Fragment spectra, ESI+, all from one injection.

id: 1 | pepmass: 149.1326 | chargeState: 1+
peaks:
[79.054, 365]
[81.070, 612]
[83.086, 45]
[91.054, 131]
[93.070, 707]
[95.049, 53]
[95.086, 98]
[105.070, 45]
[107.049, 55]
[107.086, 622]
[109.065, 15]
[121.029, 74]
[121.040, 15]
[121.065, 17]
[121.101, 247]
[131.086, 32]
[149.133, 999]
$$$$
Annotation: Ion formula C11H17+; adduct and structure open. tR 774 s.
Fragment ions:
- 79.054 C6H7+
- 81.070 C6H9+
- 83.086 C6H11+
- 91.054 C7H7+
- 93.070 C7H9+
- 95.086 C7H11+
- 105.070 C8H9+
- 107.086 C8H11+
- 121.101 C9H13+
- 149.133 C11H17+ precursor

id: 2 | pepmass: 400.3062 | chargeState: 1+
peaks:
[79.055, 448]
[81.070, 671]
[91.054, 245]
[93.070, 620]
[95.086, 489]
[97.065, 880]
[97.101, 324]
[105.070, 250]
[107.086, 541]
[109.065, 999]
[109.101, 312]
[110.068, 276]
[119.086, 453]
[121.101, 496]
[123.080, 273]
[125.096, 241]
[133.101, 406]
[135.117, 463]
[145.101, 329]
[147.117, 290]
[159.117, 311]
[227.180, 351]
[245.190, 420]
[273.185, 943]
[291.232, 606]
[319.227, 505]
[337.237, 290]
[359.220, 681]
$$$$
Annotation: Likely formula C22H38O5 ([M+NH4]+, ion C22H42NO5+). Likely class: Fatty Acyls. tR 776 s.
Fragment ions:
- 79.055 C6H7+
- 81.070 C6H9+
- 91.054 C7H7+
- 93.070 C7H9+
- 95.086 C7H11+
- 97.065 C6H9O+
- 97.101 C7H13+
- 105.070 C8H9+
- 107.086 C8H11+
- 109.065 C7H9O+
- 109.101 C8H13+
- 119.086 C9H11+
- 121.101 C9H13+
- 123.080 C8H11O+
- 125.096 C8H13O+
- 133.101 C10H13+
- 135.117 C10H15+
- 145.101 C11H13+
- 147.117 C11H15+
- 159.117 C12H15+
- 291.232 C19H31O2+
- 319.227 C20H31O3+
- 337.237 C20H33O4+

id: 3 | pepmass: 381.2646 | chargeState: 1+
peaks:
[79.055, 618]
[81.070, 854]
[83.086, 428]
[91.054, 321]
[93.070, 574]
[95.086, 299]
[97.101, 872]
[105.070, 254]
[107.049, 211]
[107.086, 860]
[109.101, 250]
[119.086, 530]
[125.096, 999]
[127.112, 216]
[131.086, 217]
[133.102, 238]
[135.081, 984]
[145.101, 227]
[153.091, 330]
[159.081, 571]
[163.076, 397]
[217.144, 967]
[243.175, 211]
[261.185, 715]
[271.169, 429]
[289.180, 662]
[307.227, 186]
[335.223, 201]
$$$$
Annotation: Ion formula C22H37O5+; adduct and structure open. tR 776 s.
Fragment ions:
- 79.055 C6H7+
- 81.070 C6H9+
- 83.086 C6H11+
- 91.054 C7H7+
- 93.070 C7H9+
- 95.086 C7H11+
- 97.101 C7H13+
- 105.070 C8H9+
- 107.049 C7H7O+
- 107.086 C8H11+
- 109.101 C8H13+
- 119.086 C9H11+
- 125.096 C8H13O+
- 127.112 C8H15O+
- 131.086 C10H11+
- 133.102 C10H13+
- 135.081 C9H11O+
- 145.101 C11H13+
- 153.091 C9H13O2+
- 159.081 C11H11O+
- 163.076 C10H11O2+
- 217.144 C11H21O4+
- 261.185 C17H25O2+
- 307.227 C19H31O3+
- 335.223 C20H31O4+

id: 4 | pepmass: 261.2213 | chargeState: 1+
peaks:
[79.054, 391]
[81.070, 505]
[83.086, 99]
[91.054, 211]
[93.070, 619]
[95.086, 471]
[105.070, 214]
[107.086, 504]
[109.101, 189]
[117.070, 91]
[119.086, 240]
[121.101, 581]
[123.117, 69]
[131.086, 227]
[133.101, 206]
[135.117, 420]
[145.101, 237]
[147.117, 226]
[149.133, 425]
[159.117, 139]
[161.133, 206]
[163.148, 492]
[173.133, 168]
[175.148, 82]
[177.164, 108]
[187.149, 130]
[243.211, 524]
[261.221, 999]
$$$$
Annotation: Ion formula C18H29O+; adduct and structure open. Likely class: Fatty Acyls. tR 776 s.
Fragment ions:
- 79.054 C6H7+
- 81.070 C6H9+
- 83.086 C6H11+
- 91.054 C7H7+
- 93.070 C7H9+
- 95.086 C7H11+
- 105.070 C8H9+
- 107.086 C8H11+
- 109.101 C8H13+
- 117.070 C9H9+
- 119.086 C9H11+
- 121.101 C9H13+
- 123.117 C9H15+
- 131.086 C10H11+
- 133.101 C10H13+
- 135.117 C10H15+
- 145.101 C11H13+
- 147.117 C11H15+
- 149.133 C11H17+
- 159.117 C12H15+
- 161.133 C12H17+
- 163.148 C12H19+
- 173.133 C13H17+
- 175.148 C13H19+
- 177.164 C13H21+
- 187.149 C14H19+
- 243.211 C18H27+
- 261.221 C18H29O+ precursor

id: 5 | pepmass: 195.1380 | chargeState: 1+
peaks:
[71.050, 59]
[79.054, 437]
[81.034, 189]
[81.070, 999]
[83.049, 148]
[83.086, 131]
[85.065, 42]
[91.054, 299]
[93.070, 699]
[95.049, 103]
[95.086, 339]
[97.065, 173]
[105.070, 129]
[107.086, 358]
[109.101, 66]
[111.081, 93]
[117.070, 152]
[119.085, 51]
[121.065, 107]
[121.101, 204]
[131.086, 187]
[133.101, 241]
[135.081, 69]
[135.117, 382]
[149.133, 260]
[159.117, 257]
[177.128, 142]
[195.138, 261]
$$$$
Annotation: Ion formula C12H19O2+; adduct and structure open. Possibly formed in the source. tR 775 s.
Fragment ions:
- 71.050 C4H7O+
- 79.054 C6H7+
- 81.034 C5H5O+
- 81.070 C6H9+
- 83.049 C5H7O+
- 83.086 C6H11+
- 85.065 C5H9O+
- 91.054 C7H7+
- 93.070 C7H9+
- 95.049 C6H7O+
- 95.086 C7H11+
- 97.065 C6H9O+
- 105.070 C8H9+
- 107.086 C8H11+
- 109.101 C8H13+
- 111.081 C7H11O+
- 117.070 C9H9+
- 119.085 C9H11+
- 121.065 C8H9O+
- 121.101 C9H13+
- 131.086 C10H11+
- 133.101 C10H13+
- 135.081 C9H11O+
- 135.117 C10H15+
- 149.133 C11H17+
- 159.117 C12H15+
- 177.128 C12H17O+
- 195.138 C12H19O2+ precursor

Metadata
Source given for the study: Solanum lycopersicum
Instrument: Q Exactive
Study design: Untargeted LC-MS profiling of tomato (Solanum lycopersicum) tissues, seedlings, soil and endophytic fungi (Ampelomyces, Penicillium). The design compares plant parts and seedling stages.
Sample metadata: material: soil; extract: methanol-water (1:1); method: Scherzo column, positive ESI, Q Exactive
Study: Tomato Endophyte Positive Mode
MassIVE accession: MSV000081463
